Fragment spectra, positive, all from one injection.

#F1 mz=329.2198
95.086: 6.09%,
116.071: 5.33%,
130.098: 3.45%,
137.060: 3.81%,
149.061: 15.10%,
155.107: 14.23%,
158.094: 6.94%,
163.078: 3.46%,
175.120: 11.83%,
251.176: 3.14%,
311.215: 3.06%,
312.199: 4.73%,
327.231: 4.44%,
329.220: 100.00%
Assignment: Likely formula C15H28N4O4 ([M+H]+, ion C15H29N4O4+). Class: Carboxylic acids and derivatives. RT = 2.9 min.
Peak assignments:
  329.220 C15H29N4O4+ precursor
  251.176 C14H23N2O2+ (loss of CH6N2O2)
  175.120 C6H15N4O2+
  158.094 C6H12N3O2+
  155.107 C9H15O2+
  149.061 C9H9O2+
  137.060 C8H9O2+
  130.098 C5H12N3O+
  116.071 C5H10NO2+
  95.086 C7H11+

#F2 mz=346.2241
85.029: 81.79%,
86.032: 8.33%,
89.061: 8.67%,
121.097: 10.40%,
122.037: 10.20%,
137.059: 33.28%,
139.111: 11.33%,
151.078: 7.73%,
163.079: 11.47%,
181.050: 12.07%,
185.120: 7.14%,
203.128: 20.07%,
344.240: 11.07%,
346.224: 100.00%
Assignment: [M+H]+ of CAR 10:1;O2, C17H31NO6 (rule-based lipid annotation). RT = 2.9 min.
Peak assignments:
  346.224 C17H32NO6+ precursor
  181.050 C9H9O4+
  139.111 C9H15O+
  122.037 C7H6O2+•
  85.029 C4H5O2+

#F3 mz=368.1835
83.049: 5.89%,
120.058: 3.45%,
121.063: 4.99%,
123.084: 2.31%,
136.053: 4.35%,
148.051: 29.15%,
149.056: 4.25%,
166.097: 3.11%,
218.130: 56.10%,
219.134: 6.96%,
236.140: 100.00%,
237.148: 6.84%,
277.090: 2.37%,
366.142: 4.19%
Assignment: Likely formula C17H25N3O6 ([M+H]+, ion C17H26N3O6+). Class: Pyrimidine nucleosides. RT = 2.9 min.
Ranked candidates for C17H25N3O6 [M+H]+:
  CCCCCC(O)c1cnc2ccn(C3OC(CO)C(O)C3O)c(=O)n12 (in silico): 15%
  other: 85%
Peak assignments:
  236.140 C12H18N3O2+
  218.130 C12H16N3O+
  148.051 C7H6N3O+
  83.049 C5H7O+

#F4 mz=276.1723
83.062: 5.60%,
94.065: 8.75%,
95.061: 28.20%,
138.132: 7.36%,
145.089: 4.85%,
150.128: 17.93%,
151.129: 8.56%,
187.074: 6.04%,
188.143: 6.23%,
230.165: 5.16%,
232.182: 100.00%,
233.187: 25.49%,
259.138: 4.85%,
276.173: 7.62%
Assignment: Composition C15H22N3O2+; not identified further. RT = 3.0 min.
Ranked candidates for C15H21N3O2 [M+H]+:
  CCCCCc1cccn1C(Cc1cnc[nH]1)C(=O)O (in silico): 12%
  other: 88%
Peak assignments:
  276.173 C15H22N3O2+ precursor
  232.182 C14H22N3+ (loss of CO2)
  150.128 C10H16N+
  95.061 C5H7N2+
  94.065 C6H8N+
  83.062 C4H7N2+

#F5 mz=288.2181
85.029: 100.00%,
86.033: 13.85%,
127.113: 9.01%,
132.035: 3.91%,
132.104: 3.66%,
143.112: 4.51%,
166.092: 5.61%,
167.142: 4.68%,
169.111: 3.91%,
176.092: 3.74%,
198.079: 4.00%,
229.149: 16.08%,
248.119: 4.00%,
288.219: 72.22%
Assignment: Composition C15H30NO4+; not identified further. Class: Fatty Acyls. RT = 3.2 min.
Peak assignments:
  288.219 C15H30NO4+ precursor
  127.113 C8H15O+
  85.029 C4H5O2+

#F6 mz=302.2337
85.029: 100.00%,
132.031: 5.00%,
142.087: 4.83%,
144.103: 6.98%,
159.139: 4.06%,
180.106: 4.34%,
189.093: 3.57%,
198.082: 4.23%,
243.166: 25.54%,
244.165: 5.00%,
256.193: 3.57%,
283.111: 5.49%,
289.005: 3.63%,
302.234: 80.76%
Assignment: Composition C16H32NO4+; not identified further. Class: Fatty Acyls. RT = 3.2 min.
Peak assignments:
  302.234 C16H32NO4+ precursor
  159.139 C9H19O2+
  144.103 C7H14NO2+
  142.087 C7H12NO2+
  85.029 C4H5O2+

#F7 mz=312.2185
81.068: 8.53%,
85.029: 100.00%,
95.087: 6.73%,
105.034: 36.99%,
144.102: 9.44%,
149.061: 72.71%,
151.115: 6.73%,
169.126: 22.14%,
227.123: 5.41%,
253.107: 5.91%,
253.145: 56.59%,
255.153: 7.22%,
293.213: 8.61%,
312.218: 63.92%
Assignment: CAR 10:2, C17H29NO4, [M+H]+; acylcarnitine by its class-specific fragments. RT = 3.4 min.
Peak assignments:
  312.218 C17H30NO4+ precursor
  253.145 C14H21O4+ (loss of C3H9N)
  149.061 C9H9O2+
  144.102 C7H14NO2+
  105.034 C7H5O+
  95.087 C7H11+
  85.029 C4H5O2+

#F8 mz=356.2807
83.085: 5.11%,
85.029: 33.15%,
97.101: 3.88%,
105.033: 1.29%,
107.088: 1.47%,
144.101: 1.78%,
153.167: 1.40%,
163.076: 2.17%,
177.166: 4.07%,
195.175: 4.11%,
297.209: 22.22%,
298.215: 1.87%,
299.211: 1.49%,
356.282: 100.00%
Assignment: Composition C20H38NO4+; not identified further. RT = 4.1 min.
Peak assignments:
  356.282 C20H38NO4+ precursor
  297.209 C17H29O4+ (loss of C3H9N)
  195.175 C13H23O+
  177.166 C13H21+
  163.076 C10H11O2+
  97.101 C7H13+
  85.029 C4H5O2+
  83.085 C6H11+

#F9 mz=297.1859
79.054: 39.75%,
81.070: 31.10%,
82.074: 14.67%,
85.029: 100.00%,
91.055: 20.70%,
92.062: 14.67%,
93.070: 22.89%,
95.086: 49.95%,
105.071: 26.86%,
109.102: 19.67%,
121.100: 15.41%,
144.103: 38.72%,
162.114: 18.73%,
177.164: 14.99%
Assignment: Composition C20H25O2+; not identified further. RT = 4.1 min.
Peak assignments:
  177.164 C13H21+
  109.102 C8H13+
  105.071 C8H9+
  95.086 C7H11+
  93.070 C7H9+
  92.062 C7H8+•
  91.055 C7H7+
  85.029 C4H5O2+
  81.070 C6H9+

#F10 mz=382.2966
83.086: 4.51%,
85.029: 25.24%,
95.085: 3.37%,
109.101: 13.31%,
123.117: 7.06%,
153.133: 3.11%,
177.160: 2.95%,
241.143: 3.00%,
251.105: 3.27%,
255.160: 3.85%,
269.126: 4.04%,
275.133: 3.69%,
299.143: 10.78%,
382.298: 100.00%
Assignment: Composition C22H40NO4+; not identified further. RT = 4.2 min.
Peak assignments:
  382.298 C22H40NO4+ precursor
  255.160 C14H23O4+
  123.117 C9H15+
  109.101 C8H13+
  95.085 C7H11+
  85.029 C4H5O2+
  83.086 C6H11+

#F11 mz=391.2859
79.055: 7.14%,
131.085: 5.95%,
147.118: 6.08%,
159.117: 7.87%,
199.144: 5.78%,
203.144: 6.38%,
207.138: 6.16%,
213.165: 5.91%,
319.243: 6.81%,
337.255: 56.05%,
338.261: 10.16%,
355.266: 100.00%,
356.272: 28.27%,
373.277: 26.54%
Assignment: Formula C24H38O4, ion [M+H]+. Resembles 3a,7k-chenodeoxy-cholic-acid (CC(CCC(=O)O)C1CCC2C3C(=O)CC4CC(O)CCC4(C)C3CCC12C) but not peak for peak; possibly an isomer. RT = 4.3 min.
Peak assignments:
  373.277 C24H37O3+ (loss of H2O)
  356.272 C24H36O2+•
  355.266 C24H35O2+ (loss of 2 H2O)
  337.255 C24H33O+ (loss of 3 H2O)
  319.243 C24H31+ (loss of H8O4)
  213.165 C16H21+
  207.138 C13H19O2+
  159.117 C12H15+

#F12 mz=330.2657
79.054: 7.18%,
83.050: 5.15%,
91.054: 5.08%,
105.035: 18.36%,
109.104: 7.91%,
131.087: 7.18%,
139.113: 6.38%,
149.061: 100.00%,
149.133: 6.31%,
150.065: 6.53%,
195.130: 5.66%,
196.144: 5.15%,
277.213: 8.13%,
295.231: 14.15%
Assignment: Composition C18H36NO4+; not identified further. RT = 4.5 min.
Peak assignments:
  149.133 C11H17+
  149.061 C9H9O2+
  139.113 C9H15O+
  131.087 C10H11+
  91.054 C7H7+
  83.050 C5H7O+
  79.054 C6H7+

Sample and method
Source: Homo sapiens
Mass spectrometer: maXis
Material: stool
Clinical group: rotavirus vaccine non-responder
Treatment: antibiotic use: Never
Cesarean delivery: No
Extract: 90% ethanol
Study: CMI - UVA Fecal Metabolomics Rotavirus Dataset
